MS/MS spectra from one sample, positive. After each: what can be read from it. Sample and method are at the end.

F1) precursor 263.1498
abundant:
83.087 [C6H11+], 97.102 [C7H13+], 107.087 [C8H11+], 125.098 [C8H13O+], 227.130 [C12H19O4+]
less abundant:
79.056 [C6H7+], 81.071 [C6H9+], 135.082 [C9H11O+], 153.092 [C9H13O2+], 171.103 [C9H15O3+], 189.113 [C9H17O4+], 245.138 [C12H21O5+]
low abundance:
111.081 [C7H11O+], 126.101
What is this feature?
[M+H]+ of C12H22O6. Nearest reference: MG 9:1;O2; the fit is partial. The places of the oxygens and of any double bond are not determined. tR 3.5 min.

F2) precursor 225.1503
abundant:
171.034, 207.139 [C13H19O2+]
less abundant:
93.070 [C7H9+], 105.034 [C7H5O+], 105.072 [C8H9+], 119.087 [C9H11+], 121.065 [C8H9O+], 123.080 [C8H11O+], 149.062, 149.097 [C10H13O+], 150.104, 153.024, 189.045, 209.051
Identity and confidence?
Ion formula C13H21O3+; adduct and structure open. tR 3.7 min.

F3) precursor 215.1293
abundant:
215.129 [C11H19O4+ (precursor)]
less abundant:
79.057, 81.072, 83.087 [C6H11+], 97.103 [C7H13+], 107.086 [C8H11+], 125.098 [C8H13O+]
low abundance:
83.051 [C5H7O+], 91.054 [C7H7+], 99.046 [C5H7O2+], 101.099, 105.070 [C8H9+], 109.102 [C8H13+], 135.081 [C9H11O+]
Annotation?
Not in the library, but it fragments like Azelaic acid (O=C(O)CCCCCCCC(=O)O) offset by +26.0157 = +C2H2. So [M+H]+ of C11H18O4. The scaffold is a hypothesis. tR 3.7 min.

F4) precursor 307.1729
abundant:
107.051 [C7H7O+], 131.051 [C9H7O+]
less abundant:
101.062 [C5H9O2+], 133.066 [C9H9O+], 147.083 [C10H11O+], 159.082 [C11H11O+], 173.099, 187.115
low abundance:
105.071 [C8H9+], 108.054, 132.053, 135.082 [C9H11O+], 145.067 [C10H9O+], 171.083 [C12H11O+]
Annotation?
Ion formula C21H23O2+; adduct and structure open. tR 4.2 min.

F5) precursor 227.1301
abundant:
105.035 [C7H5O+], 149.061 [C9H9O2+]
less abundant:
81.071 [C6H9+], 91.056 [C7H7+], 93.071 [C7H9+], 95.088 [C7H11+], 106.038, 107.087 [C8H11+], 117.072, 135.119, 145.102 [C11H13+]
low abundance:
119.050 [C8H7O+], 123.082 [C8H11O+], 163.113 [C11H15O+]
Best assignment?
Likely formula C12H18O4 ([M+H]+, ion C12H19O4+). tR 4.2 min.

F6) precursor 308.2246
abundant:
290.214 [C18H28NO2+], 308.225 [C18H30NO3+ (precursor)]
less abundant:
179.132, 262.220 [C17H28NO+], 291.217
low abundance:
122.062 [C7H8NO+], 136.077 [C8H10NO+], 180.136, 192.140 [C12H18NO+]
What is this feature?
Likely formula C18H29NO3 ([M+H]+, ion C18H30NO3+). Class: Pyridines and derivatives. tR 4.3 min.

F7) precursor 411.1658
abundant:
131.087 [C10H11+], 149.097 [C10H13O+], 291.122, 351.145, 411.165 [C18H28NaO9+ (precursor)]
less abundant:
95.051 [C6H7O+], 105.070, 107.088 [C8H11+], 197.081, 231.101 [C12H16NaO3+], 292.127, 352.148, 409.228, 409.256
Annotation?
Likely formula C18H28O9 ([M+Na]+, ion C18H28NaO9+). tR 4.5 min.

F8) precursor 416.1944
abundant:
149.061 [C9H9O2+]
less abundant:
105.035 [C7H5O+], 150.065
low abundance:
99.046 [C5H7O2+], 145.051 [C6H9O4+], 233.106
Identity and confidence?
Likely formula C19H26O9 ([M+NH4]+, ion C19H30NO9+). tR 4.5 min.
Chance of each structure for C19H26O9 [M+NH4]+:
- 21% O=C(O)CCC(=O)OCCOCCOCCOCCOC(=O)c1ccccc1 (in silico)
- 79% something else

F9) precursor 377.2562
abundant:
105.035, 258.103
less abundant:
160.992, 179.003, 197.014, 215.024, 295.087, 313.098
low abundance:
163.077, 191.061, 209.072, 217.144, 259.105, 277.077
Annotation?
No confident match or formula. tR 4.6 min.

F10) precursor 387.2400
abundant:
97.103 [C7H13+], 125.097 [C8H13O+], 171.103 [C9H15O3+], 189.114 [C9H17O4+]
less abundant:
83.087 [C6H11+], 105.034 [C7H5O+], 107.087 [C8H11+], 143.108 [C8H15O2+], 153.091 [C9H13O2+], 227.059, 227.127 [C12H19O4+], 245.070, 263.084, 387.238 [C20H35O7+ (precursor)]
Annotation?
Ion formula C20H35O7+; adduct and structure open. tR 4.7 min.

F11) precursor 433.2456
abundant:
125.097 [C8H13O+], 171.103 [C9H15O3+], 189.113 [C9H17O4+], 227.129 [C12H19O4+], 245.139 [C12H21O5+]
less abundant:
97.102 [C7H13+], 107.086 [C8H11+], 135.081 [C9H11O+], 153.092 [C9H13O2+], 228.131, 246.143, 397.223 [C21H33O7+], 415.234 [C21H35O8+]
low abundance:
83.087 [C6H11+]
What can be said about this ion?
Tentative composition C21H37O9+. tR 4.9 min.

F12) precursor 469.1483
abundant:
469.148 [C23H26NaO9+ (precursor)]
less abundant:
261.111
low abundance:
129.053 [C4H10NaO3+], 233.079 [C11H14NaO4+], 234.081, 262.114, 277.067 [C12H14NaO6+], 347.111, 381.095, 467.229
Best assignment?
Likely formula C23H26O9 ([M+Na]+, ion C23H26NaO9+). Class: Benzene and substituted derivatives. This ion alone may not settle the call. tR 5.2 min.

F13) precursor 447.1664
abundant:
149.024 [C8H5O3+], 149.060 [C9H9O2+]
less abundant:
105.034 [C7H5O+], 150.063
low abundance:
193.086 [C11H13O3+], 227.128 [C12H19O4+], 241.145, 327.142 [C16H23O7+]
Best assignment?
Ion formula C23H27O9+; adduct and structure open. This ion alone may not settle the call. tR 5.2 min.

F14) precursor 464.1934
abundant:
149.024 [C8H5O3+], 149.060 [C9H9O2+]
less abundant:
105.034 [C7H5O+], 150.064
low abundance:
193.086 [C11H13O3+], 233.081 [C13H13O4+], 381.090
What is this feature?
Likely formula C23H26O9 ([M+NH4]+, ion C23H30NO9+). Class: Benzene and substituted derivatives. tR 5.2 min.
Chance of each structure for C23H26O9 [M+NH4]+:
- 23% O=C(OCCOCCOC(=O)c1ccccc1C(=O)OCCOCCO)c1ccccc1 (in silico)
- 77% something else

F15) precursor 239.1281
abundant:
105.034 [C7H5O+]
less abundant:
106.038, 163.075 [C10H11O2+]
low abundance:
77.040 [C6H5+], 123.046
What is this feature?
Likely formula C13H18O4 ([M+H]+, ion C13H19O4+). Class: Benzene and substituted derivatives. tR 5.7 min.
Chance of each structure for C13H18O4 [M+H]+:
- 12% 1-(2-hydroxypropoxy)propan-2-yl benzoate, CC(O)COCC(C)OC(=O)c1ccccc1
- 9% 3-(3-hydroxypropoxy)propyl benzoate, O=C(OCCCOCCCO)c1ccccc1
- 8% 2-(2-hydroxypropoxy)propyl benzoate, CC(O)COC(C)COC(=O)c1ccccc1
- 5% 1-(1-hydroxypropan-2-yloxy)propan-2-yl benzoate, CC(CO)OCC(C)OC(=O)c1ccccc1
- 4% 2-(1-hydroxypropan-2-yloxy)propyl benzoate, CC(CO)OC(C)COC(=O)c1ccccc1
- 62% something else

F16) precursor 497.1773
abundant:
497.177 [C25H30NaO9+ (precursor)]
less abundant:
129.052 [C4H10NaO3+], 233.078 [C11H14NaO4+], 277.068 [C12H14NaO6+], 375.141
low abundance:
105.034 [C7H5O+], 171.041 [C9H8NaO2+], 234.080, 261.109 [C13H18NaO4+], 278.071, 317.098, 376.143, 381.094 [C19H18NaO7+], 382.096
Which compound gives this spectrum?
Likely formula C25H30O9 ([M+Na]+, ion C25H30NaO9+). Class: Benzene and substituted derivatives. tR 5.8 min.

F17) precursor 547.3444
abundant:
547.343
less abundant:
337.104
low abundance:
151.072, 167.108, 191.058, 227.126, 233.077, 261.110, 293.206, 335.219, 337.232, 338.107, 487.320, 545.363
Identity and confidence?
Unassigned. tR 5.8 min.

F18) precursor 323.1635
abundant:
133.064 [C9H9O+], 151.075 [C9H11O2+], 161.060 [C10H9O2+], 176.082, 177.089
less abundant:
105.071 [C8H9+], 107.048 [C7H7O+], 145.065 [C10H9O+], 147.080 [C10H11O+], 175.074 [C11H11O2+], 188.083, 189.090 [C12H13O2+], 259.169, 321.203
What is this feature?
Ion formula C21H23O3+; adduct and structure open. tR 5.9 min.

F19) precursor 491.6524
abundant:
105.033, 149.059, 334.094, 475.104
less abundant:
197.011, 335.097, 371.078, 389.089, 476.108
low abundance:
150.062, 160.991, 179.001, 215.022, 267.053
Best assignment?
No confident match or formula. tR 6.1 min.

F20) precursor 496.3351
abundant:
184.072
less abundant:
104.106 [C5H14NO+], 496.335
low abundance:
86.097 [C5H12N+], 124.998, 185.074, 313.270
Annotation?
Lipid LPC 16:0 (C24H50NO7P, [M+H]+), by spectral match. tR 6.5 min.

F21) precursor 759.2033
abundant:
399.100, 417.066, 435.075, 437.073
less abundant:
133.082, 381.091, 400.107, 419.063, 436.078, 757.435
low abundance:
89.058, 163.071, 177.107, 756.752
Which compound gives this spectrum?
Unassigned. tR 6.8 min.

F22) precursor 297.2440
abundant:
95.087 [C7H11+], 135.118 [C10H15+], 153.129 [C10H17O+], 183.139 [C11H19O2+]
less abundant:
81.071 [C6H9+], 83.087 [C6H11+], 93.071 [C7H9+], 97.065 [C6H9O+], 107.087 [C8H11+], 109.102 [C8H13+], 121.103 [C9H13+], 169.159 [C11H21O+], 184.142, 251.239 [C17H31O+]
Annotation?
Ion formula C18H33O3+; adduct and structure open. tR 7.1 min.

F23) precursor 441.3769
abundant:
441.377 [C30H49O2+ (precursor)]
less abundant:
287.240 [C20H31O+]
low abundance:
95.088 [C7H11+], 109.103 [C8H13+], 121.102 [C9H13+], 123.118 [C9H15+], 135.119 [C10H15+], 137.133 [C10H17+], 149.098 [C10H13O+], 177.165 [C13H21+], 189.166 [C14H21+], 191.182 [C14H23+], 233.194 [C16H25O+], 235.172 [C15H23O2+]
Best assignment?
Formula C30H48O2, ion [M+H]+. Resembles 11-oxo-alpha-amyrin (CC1CCC2(C)CCC3(C)C(=CC(=O)C4C5(C)CCC(O)C(C)(C)C5CCC43C)C2C1C) but not peak for peak; possibly an isomer. tR 8.9 min.

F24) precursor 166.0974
abundant:
124.088 [C6H10N3+]
less abundant:
83.061 [C4H7N2+], 107.062 [C6H7N2+], 121.088, 148.087 [C8H10N3+], 164.143
low abundance:
91.055, 120.082, 123.079, 125.091, 134.095, 136.091, 136.113, 148.112
Which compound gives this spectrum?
Likely formula C8H11N3O ([M+H]+, ion C8H12N3O+). tR 12.1 min.

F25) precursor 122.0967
abundant:
122.097 [C8H12N+ (precursor)]
less abundant:
79.055 [C6H7+], 106.066 [C7H8N+], 107.073, 120.081
low abundance:
77.039 [C6H5+], 80.055, 81.071 [C6H9+], 83.061, 92.050 [C6H6N+], 95.049, 103.055, 105.046, 108.076
Which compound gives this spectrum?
Likely formula C8H11N ([M+H]+, ion C8H12N+). tR 12.1 min.
Chance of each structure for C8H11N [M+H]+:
- 21% 2,4,6-Trimethylpyridine, Cc1cc(C)nc(C)c1
- 4% 3,5-Xylidine, Cc1cc(C)cc(N)c1
- 3% 2,3-Xylidine, Cc1cccc(N)c1C
- 3% 2,4-Dimethylaniline, Cc1ccc(N)c(C)c1
- 69% something else

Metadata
Mass spectrometer: maXis
Study design: Test of swab sampling for the International Space Station project. Swabs were loaded at different dose levels and compared with transfer controls, plate blanks and pooled QC samples.
Material: swab
Dataset: International Space Station Swab Testing - Maxis
Tags: International Space Station, ISS, Swabs, Test
Repository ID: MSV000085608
